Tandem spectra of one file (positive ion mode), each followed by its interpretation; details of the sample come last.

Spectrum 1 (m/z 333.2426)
67.055 = 6 "C5H7+"
81.070 = 13 "C6H9+"
81.894 = 5
84.902 = 5
85.065 = 8 "C5H9O+"
93.070 = 7 "C7H9+"
95.086 = 26 "C7H11+"
105.070 = 9 "C8H9+"
107.086 = 8 "C8H11+"
109.102 = 9 "C8H13+"
119.086 = 12 "C9H11+"
131.085 = 7 "C10H11+"
135.117 = 9 "C10H15+"
139.114 = 6
149.133 = 23 "C11H17+"
183.803 = 6
209.133 = 8
213.164 = 7 "C16H21+"
215.179 = 7 "C16H23+"
223.148 = 7
241.159 = 9
253.197 = 9
279.211 = 11 "C21H27+"
287.164 = 14
297.219 = 42
298.225 = 7
313.045 = 6
315.232 = 47 "C21H31O2+"
333.242 = 100 "C21H33O3+ precursor"
ID: Ion formula C21H33O3+; adduct and structure open. Likely class: Steroids and steroid derivatives. RT = 198 s.
Possible structures for C21H32O3 [M+H]+ (probability): Alfaxalone, CC(=O)C1CCC2C3CCC4CC(O)CCC4(C)C3C(=O)CC12C: 0.26; CC1OC2C(=O)C3C(CCC4CC(O)CCC43C)C3CCC1C23C: 0.07; CC(=O)C1CCC2C3CCC4(O)CCCCC4(C)C3C(=O)CC12C: 0.04; something else: 0.63

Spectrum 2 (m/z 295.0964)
107.049 = 2 "C7H7O+"
173.060 = 1
207.081 = 3 "C15H11O+"
221.096 = 14 "C16H13O+"
225.091 = 12 "C15H13O2+"
239.107 = 1
249.091 = 21 "C17H13O2+"
250.094 = 2
253.086 = 10 "C16H13O3+"
267.102 = 45 "C17H15O3+"
268.105 = 4
277.086 = 8 "C18H13O3+"
295.096 = 100 "C18H15O4+ precursor"
ID: Ion formula C18H15O4+; adduct and structure open. RT = 202 s

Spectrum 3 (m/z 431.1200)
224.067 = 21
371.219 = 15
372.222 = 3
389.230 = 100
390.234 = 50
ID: Not annotated. RT = 199 s

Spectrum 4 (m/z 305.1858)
95.086 = 9 "C7H11+"
108.081 = 4 "C7H10N+"
124.076 = 8 "C7H10NO+"
138.092 = 13 "C8H12NO+"
166.087 = 25 "C9H12NO2+"
168.103 = 3
180.102 = 100 "C10H14NO2+"
181.106 = 9
245.165 = 13 "C15H21N2O+"
287.203 = 6
305.185 = 7 "C17H25N2O3+ precursor"
ID: Ion formula C17H25N2O3+; adduct and structure open. RT = 200 s

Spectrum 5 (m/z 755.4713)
371.220 = 11 "C21H32NaO4+"
389.230 = 100 "C21H34NaO5+"
390.233 = 10
ID: Ion formula C42H68NaO10+; adduct and structure open. Likely class: Fatty Acyls. RT = 199 s

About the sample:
Source: Rattus norvegicus
Acquired on: Q Exactive
Preparation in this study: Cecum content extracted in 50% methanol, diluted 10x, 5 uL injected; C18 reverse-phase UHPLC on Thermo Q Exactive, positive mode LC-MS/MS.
This injection: extract: 50% MeOH; method: C18 reverse phase, positive mode, Q Exactive; material: cecum; setting: site NY
Dataset: CMI - SEED - Cecum Metabolomics
